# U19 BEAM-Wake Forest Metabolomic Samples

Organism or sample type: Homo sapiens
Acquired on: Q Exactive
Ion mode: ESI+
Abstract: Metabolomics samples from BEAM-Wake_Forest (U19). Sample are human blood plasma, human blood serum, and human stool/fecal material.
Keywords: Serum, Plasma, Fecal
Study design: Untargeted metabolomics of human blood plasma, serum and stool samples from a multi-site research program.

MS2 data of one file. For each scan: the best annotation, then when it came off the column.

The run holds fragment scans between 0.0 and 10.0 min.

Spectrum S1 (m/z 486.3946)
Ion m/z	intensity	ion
62.902	51
69.070	58	C5H9+
81.070	70	C6H9+
91.889	144
95.086	126	C7H11+
123.117	64	C9H15+
128.028	60
133.102	66	C10H13+
149.133	69	C11H17+
151.112	60	C10H15O+
372.288	67
469.368	166	C31H49O3+ loss of NH3
486.394	999	C31H52NO3+ (precursor)
Annotation: Ion formula C31H52NO3+; adduct and structure open. RT = 7.2 min.
Structure candidates, most likely first: methyl betulonate, C=C(C)C1CCC2(C(=O)OC)CCC3(C)C(CCC4C5(C)CCC(=O)C(C)(C)C5CCC43C)C12 as [M+NH4]+ 0.36; C=C(C)C1CCC2(C(=O)OC)CCC3(C)C(CCC4C5(C)CC(=O)CC(C)(C)C5CCC43C)C12 as [M+NH4]+ 0.08; COC(=O)C1(C)CCC2(C)CCC3(C)C(=CCC4C5(C)CCC(=O)C(C)(C)C5CCC43C)C2C1 as [M+NH4]+ 0.06; CC(=O)NC1=C2CC(OC(C)=O)CCC2(C)C2CCC3(C)C(C(C)CCCC(C)C)CCC3C2C1 as [M+H]+ 0.05; not listed 0.45

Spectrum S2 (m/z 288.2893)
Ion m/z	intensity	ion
57.070	199	C4H9+
60.045	660	C2H6NO+
67.055	218	C5H7+
69.070	146	C5H9+
70.066	116	C4H8N+
71.049	127	C4H7O+
71.086	126	C5H11+
81.070	308	C6H9+
83.086	195	C6H11+
84.081	86	C5H10N+
86.097	819	C5H12N+
88.076	462	C4H10NO+
90.977	366
91.888	143
95.086	428	C7H11+
97.101	117	C7H13+
99.044	97
106.086	999	C4H12NO2+
107.086	151	C8H11+
109.065	92
109.101	222	C8H13+
111.117	130	C8H15+
112.076	216
119.086	104
121.102	97	C9H13+
123.117	211	C9H15+
131.050	102
135.045	104
147.117	87
161.060	195
220.935	86
227.201	179
240.269	97	C16H34N+ loss of CH4O2
270.279	817	C17H36NO+ loss of H2O
271.282	120
288.290	448	C17H38NO2+ (precursor)
Annotation: Best ion formula, uncertain: C17H38NO2+. RT = 4.8 min.
Structure candidates for C17H34O2 [M+NH4]+, most likely first: FA 17:0, CCCCCCCCCCCCCCCCC(=O)O 0.26; Methyl hexadecanoate, CCCCCCCCCCCCCCCC(=O)OC 0.10; not listed 0.64

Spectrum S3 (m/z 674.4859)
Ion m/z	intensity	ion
57.070	46	C4H9+
71.086	55	C5H11+
89.060	109
105.033	46	C7H5O+
133.087	43
149.060	999	C9H9O2+
150.063	116
474.204	44
Annotation: C36H68NO10+; most likely C36H64O10 as [M+NH4]+. No structure assigned. Likely class: Benzene and substituted derivatives. RT = 7.2 min.
Structure candidates for C36H64O10 [M+NH4]+, most likely first: CCCCCCCCCCCCCOCCOCCOCCOCCOCCOCCOCCOCCOC(=O)c1ccccc1 0.30; not listed 0.70

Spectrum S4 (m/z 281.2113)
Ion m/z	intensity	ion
55.055	361	C4H7+
57.070	545	C4H9+
67.055	374	C5H7+
69.070	820	C5H9+
71.086	718	C5H11+
79.054	345	C6H7+
81.070	803	C6H9+
83.086	749	C6H11+
85.101	209	C6H13+
87.044	218
89.060	367
91.054	215	C7H7+
93.070	479	C7H9+
95.086	767	C7H11+
97.101	523	C7H13+
99.044	209
99.081	308	C6H11O+
107.086	497	C8H11+
109.101	441	C8H13+
111.117	210	C8H15+
119.086	289	C9H11+
121.101	396	C9H13+
123.081	209	C8H11O+
123.117	250	C9H15+
133.065	220
133.101	213	C10H13+
135.081	340	C9H11O+
135.117	257	C10H15+
137.097	243	C9H13O+
151.112	527	C10H15O+
175.112	194
240.269	215
263.165	223
263.201	746	C17H27O2+ loss of H2O
265.180	208
281.211	999	C17H29O3+ (precursor)
Annotation: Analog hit: FA 18:3;O2 | [M+H-H2O]+ | delta -12.0000 | -C. Ion formula C17H29O3+. The formula is firmer than the structure. RT = 4.9 min

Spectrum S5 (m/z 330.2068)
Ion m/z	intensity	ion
72.081	176	C4H10N+
98.060	56	C5H8NO+
98.984	117
105.034	55	C7H5O+
135.044	299	C8H7O2+
149.060	999	C9H9O2+
229.123	57	C15H17O2+
330.207	154	C20H28NO3+ (precursor)
Annotation: C20H28NO3+; most likely C20H27NO3 as [M+H]+. No structure assigned. Likely class: Benzodioxoles. RT = 5.3 min.
Structure candidates for C20H27NO3 [M+H]+, most likely first: Piperamide-C9:1, O=C(CCCCCCC=Cc1ccc2c(c1)OCO2)N1CCCC1 0.30; CC(C)CNC(=O)C=CCCCC=CCc1ccc2c(c1)OCO2 0.05; not listed 0.65

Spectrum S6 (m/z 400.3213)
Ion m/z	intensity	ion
57.070	158	C4H9+
67.055	204	C5H7+
69.070	205	C5H9+
81.070	767	C6H9+
83.086	278	C6H11+
91.889	189
93.070	254	C7H9+
95.086	795	C7H11+
97.101	177	C7H13+
107.086	251	C8H11+
109.101	642	C8H13+
119.086	157	C9H11+
121.101	470	C9H13+
123.117	231	C9H15+
133.102	165	C10H13+
135.117	674	C10H15+
137.133	148	C10H17+
141.019	242
147.117	175	C11H15+
149.133	719	C11H17+
151.076	144	C9H11O2+
163.148	371	C12H19+
169.013	147
177.164	251	C13H21+
189.164	162	C14H21+
191.179	156	C14H23+
195.138	220	C12H19O2+
203.180	182	C15H23+
209.154	222	C13H21O2+
249.185	184	C16H25O2+
263.201	175	C17H27O2+
323.274	463	C24H35+ loss of C2H7NO2
324.276	161
341.283	349	C24H37O+ loss of C2H5NO
359.295	999	C24H39O2+ loss of C2H3N
360.298	249
Annotation: Ion formula C26H42NO2+; adduct and structure open. Likely class: Steroids and steroid derivatives. RT = 5.8 min

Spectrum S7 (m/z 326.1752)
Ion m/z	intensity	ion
55.055	78	C4H7+
57.070	77	C4H9+
67.055	85	C5H7+
69.070	110	C5H9+
71.086	103	C5H11+
72.081	115	C4H10N+
81.034	105	C5H5O+
81.070	117	C6H9+
83.086	62	C6H11+
89.060	194
93.070	66	C7H9+
95.086	108	C7H11+
97.101	74	C7H13+
98.060	999	C5H8NO+
98.984	524
99.080	64	C6H11O+
107.086	79	C8H11+
109.102	145	C8H13+
119.086	74	C9H11+
123.081	82	C8H11O+
125.096	274	C8H13O+
131.050	555	C9H7O+
133.086	74
133.101	69	C10H13+
137.097	63	C9H13O+
139.112	208	C9H15O+
147.117	70	C11H15+
149.133	64	C11H17+
150.092	78	C9H12NO+
161.060	312	C10H9O2+
165.115	677	C10H15NO+•
174.992	85
179.107	81	C11H15O2+
197.118	208	C11H17O3+
291.196	83
326.175	638	C20H24NO3+ (precursor)
Annotation: C20H24NO3+; most likely C20H23NO3 as [M+H]+. No structure assigned. Likely class: Benzodioxoles. RT = 5.1 min.
Structure candidates for C20H23NO3 [M+H]+, most likely first: O=C(C=CC=CCCC=Cc1ccc2c(c1)OCO2)N1CCCC1 0.49; not listed 0.51

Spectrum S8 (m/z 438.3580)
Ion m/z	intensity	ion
57.070	115	C4H9+
62.060	197
69.070	214	C5H9+
71.086	106	C5H11+
79.054	97	C6H7+
81.070	205	C6H9+
83.086	125	C6H11+
89.060	115
91.889	104
93.070	188	C7H9+
95.086	262	C7H11+
99.044	96	C5H7O2+
99.080	142	C6H11O+
105.070	130	C8H9+
107.086	232	C8H11+
109.101	186	C8H13+
121.101	167	C9H13+
125.096	86	C8H13O+
131.086	100	C10H11+
133.102	143	C10H13+
135.117	167	C10H15+
143.107	80	C8H15O2+
145.102	105	C11H13+
147.117	95	C11H15+
149.096	136	C10H13O+
155.010	96
157.101	90	C12H13+
159.117	94	C12H15+
161.096	83	C11H13O+
161.132	161	C12H17+
165.091	105	C10H13O2+
180.102	398	C10H14NO2+
205.122	100	C13H17O2+
299.258	999	C18H35O3+
303.170	92
387.252	106
Annotation: Best ion formula, uncertain: C26H48NO4+. RT = 4.9 min

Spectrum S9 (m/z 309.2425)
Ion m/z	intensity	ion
55.055	149	C4H7+
57.070	162	C4H9+
67.055	373	C5H7+
69.070	288	C5H9+
71.086	999	C5H11+
72.089	101
79.054	378	C6H7+
81.034	120	C5H5O+
81.070	475	C6H9+
83.049	95	C5H7O+
83.086	162	C6H11+
90.977	319
91.054	177	C7H7+
93.070	608	C7H9+
95.049	126	C6H7O+
95.086	393	C7H11+
97.101	157	C7H13+
99.080	691	C6H11O+
105.070	219	C8H9+
107.086	375	C8H11+
109.101	235	C8H13+
119.086	200	C9H11+
121.101	226	C9H13+
125.096	164	C8H13O+
133.102	286	C10H13+
135.117	475	C10H15+
147.117	171	C11H15+
149.133	176	C11H17+
151.112	569	C10H15O+
153.127	100	C10H17O+
161.133	271	C12H17+
163.112	151	C11H15O+
179.143	853	C12H19O+
180.146	126
277.216	710	C18H29O2+ loss of CH4O
278.219	114
Annotation: Ion formula C19H33O3+; adduct and structure open. Likely class: Fatty Acyls. RT = 6.4 min

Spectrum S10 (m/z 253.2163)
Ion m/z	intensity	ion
55.055	361	C4H7+
57.034	78	C3H5O+
57.070	804	C4H9+
60.045	77
67.055	324	C5H7+
69.070	744	C5H9+
71.086	200	C5H11+
79.054	307	C6H7+
81.070	713	C6H9+
83.086	620	C6H11+
85.065	78	C5H9O+
85.101	999	C6H13+
87.044	582	C4H7O2+
91.054	163	C7H7+
91.888	168
93.070	187	C7H9+
95.086	743	C7H11+
97.065	127	C6H9O+
97.101	447	C7H13+
105.070	94	C8H9+
107.086	390	C8H11+
109.101	506	C8H13+
111.117	118	C8H15+
113.096	745	C7H13O+
119.086	205	C9H11+
121.101	266	C9H13+
123.117	272	C9H15+
133.102	190	C10H13+
135.117	185	C10H15+
137.096	77	C9H13O+
147.117	171
150.128	111
151.149	92	C11H19+
161.133	145
212.238	105
217.195	100	C16H25+ loss of 2 H2O
Annotation: Ion formula C16H29O2+; adduct and structure open. Likely class: Fatty Acyls. RT = 5.5 min
